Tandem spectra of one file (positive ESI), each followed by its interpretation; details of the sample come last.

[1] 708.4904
- High, over 20%: 708.490 [C36H70NO12+ (precursor)]
- Mid, 5 to 20%: 89.056 133.083 233.190 [C16H25O+] 277.218 691.464 [C36H67O12+] 692.467
- Low, up to 5%: 87.040 121.062 147.078 [C10H11O+] 165.090 [C10H13O2+] 177.113 234.196 278.220
Interpretation: The ion is C36H70NO12+. (p = 0.98). RT 7.5 min.

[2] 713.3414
- High, over 20%: 713.342 [C37H45N8O7+ (precursor)]
- Mid, 5 to 20%: 159.089 256.146 685.348 [C36H45N8O6+]
- Low, up to 5%: 125.070 [C6H9N2O+] 127.084 130.063 [C9H8N+] 195.111 [C10H15N2O2+] 283.140 284.138 [C16H18N3O2+] 381.195 517.256 642.303 [C34H40N7O6+] 686.347
Interpretation: Likely formula C37H44N8O7 ([M+H]+, ion C37H45N8O7+). (p = 0.96). RT 3.9 min.
Possible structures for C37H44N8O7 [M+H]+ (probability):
- 21% CC1NC(=O)CNC(=O)CNC(=O)C(Cc2ccccc2)NC(=O)C(Cc2c[nH]c3ccccc23)NC(=O)C2CCCN2C(=O)C2CCCN2C1=O (in silico)
- 79% not listed

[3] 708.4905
- High, over 20%: 708.489 [C36H70NO12+ (precursor)]
- Mid, 5 to 20%: 89.054 121.058 133.082 165.090 [C10H13O2+] 177.111 [C8H17O4+] 233.188 [C16H25O+] 277.215 [C18H29O2+] 278.221 691.464 [C36H67O12+] 692.469
- Low, up to 5%: 135.080 [C9H11O+] 265.166 693.462
Interpretation: The ion is C36H70NO12+. (p = 0.98). RT 8.1 min.

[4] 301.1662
- High, over 20%: 135.078 163.074 [C10H11O2+] 181.122 [C11H17O2+] 195.102 [C11H15O3+] 209.118 [C12H17O3+] 241.144 [C13H21O4+] 269.139 [C14H21O5+]
- Mid, 5 to 20%: 107.082 167.107 [C10H15O2+] 191.106 [C12H15O2+] 227.128 [C12H19O4+] 237.111 [C13H17O4+] 242.149 270.140
Interpretation: Likely formula C15H24O6 ([M+H]+, ion C15H25O6+). (p = 0.97). RT 5.8 min.

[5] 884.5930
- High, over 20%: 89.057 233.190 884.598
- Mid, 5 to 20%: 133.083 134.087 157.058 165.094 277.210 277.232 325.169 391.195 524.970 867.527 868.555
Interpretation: No confident match or formula. RT 9.2 min.

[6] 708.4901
- High, over 20%: 691.461 [C36H67O12+] 708.489 [C36H70NO12+ (precursor)]
- Mid, 5 to 20%: 133.084 233.192 277.216 [C18H29O2+] 692.468
- Low, up to 5%: 89.052 121.064 [C8H9O+] 147.077 175.099 177.111 [C8H17O4+] 211.136 278.214 691.535
Interpretation: Likely formula C36H66O12 ([M+NH4]+, ion C36H70NO12+). (p = 0.91). RT 8.1 min.
Possible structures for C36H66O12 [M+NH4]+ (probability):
- 51% Octoxynol-11, CC(C)(C)CC(C)(C)c1ccc(OCCOCCOCCOCCOCCOCCOCCOCCOCCOCCOCCO)cc1
- 11% CCCCCCCCc1ccc(OCCOCCOCCOCCOCCOCCOCCOCCOCCOCCOCCO)cc1
- 38% not listed

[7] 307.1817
- High, over 20%: 161.132 [C12H17+] 307.182 [C20H23N2O+ (precursor)]
- Mid, 5 to 20%: 147.053 [C8H7N2O+] 162.135
- Low, up to 5%: 105.068 [C8H9+] 117.070 131.080 146.107 148.055 163.137 254.982 265.008 303.074 305.157
Interpretation: [M+H]+ of Fenazaquin (C20H22N2O); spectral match. CC(C)(C)c1ccc(CCOc2ncnc3ccccc23)cc1. RT 8.2 min.

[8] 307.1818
- High, over 20%: 161.131 [C12H17+] 307.181 [C20H23N2O+ (precursor)]
- Mid, 5 to 20%: 147.054 [C8H7N2O+] 162.134
- Low, up to 5%: 105.066 119.083 131.083 146.108 148.053
Interpretation: Neutral formula C20H22N2O ([M+H]+); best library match Fenazaquin, SMILES CC(C)(C)c1ccc(CCOc2ncnc3ccccc23)cc1. RT 8.3 min.

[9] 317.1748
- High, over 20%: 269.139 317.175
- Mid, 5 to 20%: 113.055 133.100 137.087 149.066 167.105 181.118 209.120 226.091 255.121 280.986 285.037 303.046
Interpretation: No confident match or formula. RT 6.3 min.

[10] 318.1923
- High, over 20%: 107.082 135.079 [C9H11O+] 163.074 [C10H11O2+] 181.121 [C11H17O2+] 209.118 [C12H17O3+] 241.145 [C13H21O4+] 269.139 [C14H21O5+]
- Mid, 5 to 20%: 136.081 164.078 167.105 [C10H15O2+] 191.107 [C12H15O2+] 195.102 242.147 270.143
Interpretation: Likely formula C15H24O6 ([M+NH4]+, ion C15H28NO6+). (p = 0.96). RT 5.7 min.

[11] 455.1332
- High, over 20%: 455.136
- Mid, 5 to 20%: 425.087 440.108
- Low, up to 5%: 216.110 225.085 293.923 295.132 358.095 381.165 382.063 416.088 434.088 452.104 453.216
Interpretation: Unassigned. RT 5.5 min.

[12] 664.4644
- High, over 20%: 647.438 [C34H63O11+] 664.465 [C34H66NO11+ (precursor)]
- Mid, 5 to 20%: 89.057 121.062 133.084 [C6H13O3+] 165.090 [C10H13O2+] 177.114 233.188 [C16H25O+] 277.219 648.446
- Low, up to 5%: 221.139 [C10H21O5+] 321.241 [C20H33O3+] 647.499 649.447
Interpretation: The ion is C34H66NO11+. (p = 0.99). RT 8.1 min.

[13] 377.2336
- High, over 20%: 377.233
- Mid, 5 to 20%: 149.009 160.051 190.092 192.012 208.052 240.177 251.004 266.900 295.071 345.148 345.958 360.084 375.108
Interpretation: No confident match or formula. RT 6.4 min.

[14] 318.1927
- High, over 20%: 107.083 135.078 163.074 [C10H11O2+] 181.122 [C11H17O2+] 209.117 [C12H17O3+] 241.146 269.139 [C14H21O5+] 270.142
- Mid, 5 to 20%: 167.106 [C10H15O2+] 182.124 191.104 [C12H15O2+] 195.102 227.129 242.147
Interpretation: Likely formula C15H24O6 ([M+NH4]+, ion C15H28NO6+). (p = 0.96). RT 5.8 min.

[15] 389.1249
- High, over 20%: 359.079 389.125 [C20H21O8+ (precursor)]
- Mid, 5 to 20%: 341.067 [C18H13O7+] 360.083
- Low, up to 5%: 169.012 [C7H5O5+] 197.008 [C8H5O6+] 316.058 328.095 331.083 [C17H15O7+] 342.074 343.051 356.090 361.077 374.102
Interpretation: Putatively 5-Demethylnobiletin (C20H20O8, [M+H]+): COc1ccc(-c2cc(=O)c3c(O)c(OC)c(OC)c(OC)c3o2)cc1OC. RT 6.0 min.

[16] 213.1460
- High, over 20%: 213.145 [C10H22NaO3+ (precursor)]
- Mid, 5 to 20%: 135.116 [C10H15+]
- Low, up to 5%: 89.058 [C4H9O2+] 149.132
Interpretation: Likely formula C10H22O3 ([M+Na]+, ion C10H22NaO3+). This ion alone may not settle the call. (p = 0.90). RT 3.9 min.

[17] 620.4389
- High, over 20%: 603.414 [C32H59O10+] 620.439 [C32H62NO10+ (precursor)]
- Mid, 5 to 20%: 89.057 133.084 [C6H13O3+] 277.218 604.409 [C31H58NO10+]
- Low, up to 5%: 121.062 147.083 177.113 233.186 278.223 321.237 491.284 [C24H43O10+] 605.409
Interpretation: The ion is C32H62NO10+. (p = 0.99). RT 9.2 min.

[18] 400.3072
- High, over 20%: 165.092 [C10H13O2+] 233.195 271.153 [C14H23O5+] 383.279 [C22H39O5+]
- Mid, 5 to 20%: 89.055 111.078 121.062 148.084 272.160 274.164 [C13H24NO5+] 277.219 286.101 309.223 384.289
Interpretation: The ion is C22H42NO5+. (p = 0.92). RT 8.5 min.

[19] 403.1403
- High, over 20%: 403.140 [C21H23O8+ (precursor)]
- Mid, 5 to 20%: 373.092 [C19H17O8+] 387.106 [C20H19O8+]
- Low, up to 5%: 165.053 [C9H9O3+] 241.070 [C11H13O6+] 327.089 339.090 345.098 [C18H17O7+] 355.086 357.081 369.100 370.104 374.089 388.117
Interpretation: Likely formula C21H22O8 ([M+H]+, ion C21H23O8+). Likely class: Flavonoids. (p = 0.93). RT 5.1 min.
Possible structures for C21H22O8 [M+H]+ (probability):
- 22% Hexamethylquercetagetin, COc1ccc(-c2oc3cc(OC)c(OC)c(OC)c3c(=O)c2OC)cc1OC
- 78% not listed

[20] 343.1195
- High, over 20%: 313.072 [C17H13O6+] 343.120 [C19H19O6+ (precursor)]
- Mid, 5 to 20%: 285.077 [C16H13O5+] 297.077 [C17H13O5+] 299.093 [C17H15O5+] 327.087 [C18H15O6+] 328.095
- Low, up to 5%: 281.082 [C17H13O4+] 282.090 309.077 [C18H13O5+] 310.084 311.059 311.090 [C18H15O5+] 314.076
Interpretation: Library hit: Scutellarein tetramethyl ether; C19H18O6; [M+H]+; COc1ccc(-c2cc(=O)c3c(OC)c(OC)c(OC)cc3o2)cc1. RT 5.3 min.

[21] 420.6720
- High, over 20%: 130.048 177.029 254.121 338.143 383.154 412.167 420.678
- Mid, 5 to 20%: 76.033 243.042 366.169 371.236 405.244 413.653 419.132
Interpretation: Not annotated. RT 6.9 min.

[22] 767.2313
- High, over 20%: 395.112 396.116
- Mid, 5 to 20%: 365.064 371.062 [C15H15O11+] 578.163 578.665
- Low, up to 5%: 366.067 379.079 380.087 386.083 397.117 401.109 413.119 579.166
Interpretation: The ion is C40H40NaO14+. Likely class: Flavonoids. (p = 1.00). RT 4.9 min.

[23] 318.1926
- High, over 20%: 149.058 [C9H9O2+] 195.102 241.144 [C13H21O4+] 255.123 [C13H19O5+] 269.138 [C14H21O5+]
- Mid, 5 to 20%: 121.062 163.074 [C10H11O2+] 167.103 181.087 223.100 227.127 [C12H19O4+] 242.146 270.144 301.158
Interpretation: Likely formula C15H24O6 ([M+NH4]+, ion C15H28NO6+). (p = 0.98). RT 5.9 min.

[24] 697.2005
- High, over 20%: 389.127 [C13H25O13+] 391.104
- Mid, 5 to 20%: 127.036 361.052 [C17H13O9+] 376.083 390.123 392.106 695.223
- Low, up to 5%: 177.052 217.076 333.057 694.462 695.449 697.194 [C31H37O18+ (precursor)]
Interpretation: Likely formula C31H36O18 ([M+H]+, ion C31H37O18+). (p = 0.91). RT 3.8 min.
Possible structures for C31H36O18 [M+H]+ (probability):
- 26% COc1cc(-c2oc3c(OC)c(O)c(OC)c(OC)c3c(=O)c2OC2OC(COC(=O)CC(C)(O)CC(=O)O)C(O)C(O)C2O)ccc1O
- 74% not listed

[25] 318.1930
- High, over 20%: 135.080 [C9H11O+] 163.075 [C10H11O2+] 181.120 [C11H17O2+] 209.118 [C12H17O3+] 241.143 [C13H21O4+] 269.139 [C14H21O5+]
- Mid, 5 to 20%: 107.083 136.079 167.107 [C10H15O2+] 195.103 242.151 259.167 270.152 306.017
Interpretation: Likely formula C15H24O6 ([M+NH4]+, ion C15H28NO6+). (p = 0.94). RT 5.8 min.

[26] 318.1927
- High, over 20%: 107.083 135.079 [C9H11O+] 163.075 [C10H11O2+] 181.123 [C11H17O2+] 209.117 [C12H17O3+] 241.144 [C13H21O4+] 269.140 [C14H21O5+]
- Mid, 5 to 20%: 167.105 [C10H15O2+] 191.106 [C12H15O2+] 195.102 227.129 242.146 255.125 270.142
Interpretation: Likely formula C15H24O6 ([M+NH4]+, ion C15H28NO6+). (p = 0.96). RT 5.8 min.

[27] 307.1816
- High, over 20%: 161.131 [C12H17+] 307.181 [C20H23N2O+ (precursor)]
- Mid, 5 to 20%: 147.055 [C8H7N2O+]
- Low, up to 5%: 105.067 116.062 146.106 162.133 171.013 214.964 219.860 273.005 289.962 305.160 305.251
Interpretation: Fenazaquin, C20H22N2O, [M+H]+, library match (level 2). SMILES CC(C)(C)c1ccc(CCOc2ncnc3ccccc23)cc1. RT 8.3 min.

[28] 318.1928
- High, over 20%: 135.078 [C9H11O+] 163.075 [C10H11O2+] 167.105 [C10H15O2+] 181.121 [C11H17O2+] 209.117 [C12H17O3+] 241.144 [C13H21O4+] 269.139 [C14H21O5+] 270.140
- Mid, 5 to 20%: 107.083 191.106 [C12H15O2+] 195.100 227.123 242.149 255.124
Interpretation: Likely formula C15H24O6 ([M+NH4]+, ion C15H28NO6+). (p = 0.94). RT 5.8 min.

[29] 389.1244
- High, over 20%: 359.078 [C18H15O8+] 389.125 [C20H21O8+ (precursor)]
- Mid, 5 to 20%: 341.066 [C18H13O7+]
- Low, up to 5%: 197.007 [C8H5O6+] 328.095 331.081 [C17H15O7+] 342.069 343.047 343.075 344.052 356.089 360.080 373.092 [C19H17O8+] 374.101
Interpretation: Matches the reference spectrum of 5-Demethylnobiletin. Formula C20H20O8, ion [M+H]+, structure COc1ccc(-c2cc(=O)c3c(O)c(OC)c(OC)c(OC)c3o2)cc1OC. RT 6.1 min.

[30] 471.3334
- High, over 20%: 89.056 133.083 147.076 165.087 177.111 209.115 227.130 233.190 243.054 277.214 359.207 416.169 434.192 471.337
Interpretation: Unassigned. RT 7.7 min.

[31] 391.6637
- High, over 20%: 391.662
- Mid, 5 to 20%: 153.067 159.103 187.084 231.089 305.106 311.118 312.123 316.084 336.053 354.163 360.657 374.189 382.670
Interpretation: Unknown. RT 3.9 min.

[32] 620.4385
- High, over 20%: 603.411 [C32H59O10+] 620.439 [C32H62NO10+ (precursor)]
- Mid, 5 to 20%: 89.057 133.084 [C6H13O3+] 233.191 [C16H25O+] 277.214 [C18H29O2+] 604.408 [C31H58NO10+] 605.416
- Low, up to 5%: 119.052 121.065 [C8H9O+] 147.079 [C10H11O+] 165.089 [C10H13O2+] 234.192 491.290
Interpretation: The ion is C32H62NO10+. (p = 0.99). RT 9.0 min.

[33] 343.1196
- High, over 20%: 313.072 [C17H13O6+] 343.120 [C19H19O6+ (precursor)]
- Mid, 5 to 20%: 285.077 [C16H13O5+] 297.077 [C17H13O5+] 299.093 [C17H15O5+] 327.088 [C18H15O6+] 328.095
- Low, up to 5%: 281.081 [C17H13O4+] 282.090 309.078 310.085 311.056 311.091 [C18H15O5+] 314.076
Interpretation: Neutral formula C19H18O6 ([M+H]+); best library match Scutellarein tetramethyl ether, SMILES COc1ccc(-c2cc(=O)c3c(OC)c(OC)c(OC)cc3o2)cc1. RT 5.3 min.

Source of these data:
Source: Citrus sinensis
Mass spectrometer: maXis 4G
Sample metadata: material: leaf; extract: ethanol (100%)
Project: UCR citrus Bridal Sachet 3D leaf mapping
Tags: citrus, orange, HLB, greening, leaf
MassIVE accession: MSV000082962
